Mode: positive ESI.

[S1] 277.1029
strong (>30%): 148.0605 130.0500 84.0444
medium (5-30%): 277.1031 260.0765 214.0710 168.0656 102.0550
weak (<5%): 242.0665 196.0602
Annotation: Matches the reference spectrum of .gamma.-Glutamyl-L-glutamic Acid. Formula C10H16N2O7, ion [M+H]+, structure NC(CCC(=O)NC(CCC(=O)O)C(=O)O)C(=O)O. Class: Carboxylic acids and derivatives. tR 0.8 min. CE 32.
Peaks:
  84.0444: C4H6NO+ loss of C6H11NO6
  102.0550: C4H8NO2+ from *CCC(N)C(=O)O
  130.0500: C5H8NO3+ from *C(=O)CCC(N)C(=O)O
  148.0605: C5H10NO4+ from *NC(CCC(=O)O)C(=O)O
  168.0656: C8H10NO3+ loss of C2H7NO4
  196.0602: C9H10NO4+ loss of CH7NO3
  214.0710: C9H12NO5+ loss of CH5NO2
  242.0665: C10H12NO6+ loss of H2O + NH3
  260.0765: C10H14NO7+ loss of NH3
  277.1031: C10H17N2O7+ (precursor)

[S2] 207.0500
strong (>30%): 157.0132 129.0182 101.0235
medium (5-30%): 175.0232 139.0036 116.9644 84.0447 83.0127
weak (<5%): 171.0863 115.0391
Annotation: Ion formula C7H11O7+; adduct and structure open. Confidence 0.98. tR 0.8 min. CE 32.
Peaks:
  83.0127: C4H3O2+ loss of C3H8O5
  101.0235: C4H5O3+ loss of C3H6O4
  115.0391: C5H7O3+ loss of C2H4O4
  129.0182: C5H5O4+ loss of C2H6O3
  157.0132: C6H5O5+ loss of CH6O2
  175.0232: C6H7O6+ loss of CH4O

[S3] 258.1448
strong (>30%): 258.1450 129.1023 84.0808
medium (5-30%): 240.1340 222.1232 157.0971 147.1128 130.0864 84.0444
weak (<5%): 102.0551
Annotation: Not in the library, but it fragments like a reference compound (NC(CCCCNC(=O)CCC(N)C(=O)O)C(=O)O) offset by -18.0106 = -H2O. That gives C11H20N3O4+. The link is tentative. tR 0.8 min. CE 32.
Peaks:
  84.0444: C4H6NO+ loss of C7H14N2O3
  84.0808: C5H10N+ loss of C6H10N2O4
  102.0551: C4H8NO2+ loss of C7H12N2O2
  129.1023: C6H13N2O+ loss of C5H7NO3
  130.0864: C6H12NO2+ loss of C5H8N2O2
  147.1128: C6H15N2O2+ loss of C5H5NO2
  240.1340: C11H18N3O3+ loss of H2O
  258.1450: C11H20N3O4+ (precursor)

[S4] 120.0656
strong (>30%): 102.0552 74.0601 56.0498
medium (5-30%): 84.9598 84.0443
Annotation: Ion formula C4H10NO3+; adduct and structure open. Likely class: Carboxylic acids and derivatives. Confidence 1.00. tR 0.8 min. CE 32.
Peaks:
  56.0498: C3H6N+ loss of CH2O2 + H2O
  74.0601: C3H8NO+ loss of CH2O2
  84.0443: C4H6NO+ loss of 2 H2O
  102.0552: C4H8NO2+ loss of H2O

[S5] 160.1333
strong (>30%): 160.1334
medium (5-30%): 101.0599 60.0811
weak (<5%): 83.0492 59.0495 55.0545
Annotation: Ion formula C8H18NO2+; adduct and structure open. Confidence 1.00. tR 0.8 min. CE 32.
Peaks:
  55.0545: C4H7+ loss of C4H11NO2
  60.0811: C3H10N+ loss of C5H8O2
  83.0492: C5H7O+ loss of C3H11NO
  101.0599: C5H9O2+ loss of C3H9N
  160.1334: C8H18NO2+ (precursor)

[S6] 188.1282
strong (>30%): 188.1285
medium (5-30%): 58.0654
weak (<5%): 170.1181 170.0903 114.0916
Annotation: Ion formula C9H18NO3+; adduct and structure open. Confidence 0.99. tR 0.8 min. CE 32.
Peaks:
  58.0654: C3H8N+ loss of C6H10O3
  114.0916: C6H12NO+ loss of C3H6O2
  170.1181: C9H16NO2+ loss of H2O
  188.1285: C9H18NO3+ (precursor)

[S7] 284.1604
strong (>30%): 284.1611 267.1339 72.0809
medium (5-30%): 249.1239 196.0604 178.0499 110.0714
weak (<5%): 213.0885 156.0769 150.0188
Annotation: Ion formula C13H22N3O4+; adduct and structure open. Confidence 0.91. tR 0.8 min. CE 32.
Peaks:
  72.0809: C4H10N+
  110.0714: C5H8N3+ loss of C8H14O4
  196.0604: C9H10NO4+ loss of C4H12N2
  249.1239: C13H17N2O3+ loss of H2O + NH3
  267.1339: C13H19N2O4+ loss of NH3
  284.1611: C13H22N3O4+ (precursor)

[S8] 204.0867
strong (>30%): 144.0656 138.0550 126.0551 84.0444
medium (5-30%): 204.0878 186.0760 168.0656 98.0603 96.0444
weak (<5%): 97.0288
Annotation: Ion formula C8H14NO5+; adduct and structure open. Likely class: Organooxygen compounds. Confidence 1.00. tR 0.9 min. CE 32.
Peaks:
  84.0444: C4H6NO+ loss of C4H8O4
  96.0444: C5H6NO+ loss of C3H8O4
  97.0288: C5H5O2+ loss of C3H9NO3
  98.0603: C5H8NO+ loss of C3H6O4
  126.0551: C6H8NO2+ loss of C2H6O3
  138.0550: C7H8NO2+ loss of CH6O3
  144.0656: C6H10NO3+ loss of C2H4O2
  168.0656: C8H10NO3+ loss of 2 H2O
  186.0760: C8H12NO4+ loss of H2O
  204.0878: C8H14NO5+ (precursor)

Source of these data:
Species: Homo sapiens
MS platform: Thermo Q Exactive HF-X Orbitrap
Preparation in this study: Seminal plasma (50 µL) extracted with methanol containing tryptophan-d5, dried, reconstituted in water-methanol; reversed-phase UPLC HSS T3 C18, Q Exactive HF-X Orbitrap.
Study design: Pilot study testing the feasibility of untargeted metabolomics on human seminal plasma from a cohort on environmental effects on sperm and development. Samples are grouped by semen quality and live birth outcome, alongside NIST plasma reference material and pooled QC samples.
Run details: material: seminal plasma; birth outcome: Live birth; clinical group: normal semen quality
Data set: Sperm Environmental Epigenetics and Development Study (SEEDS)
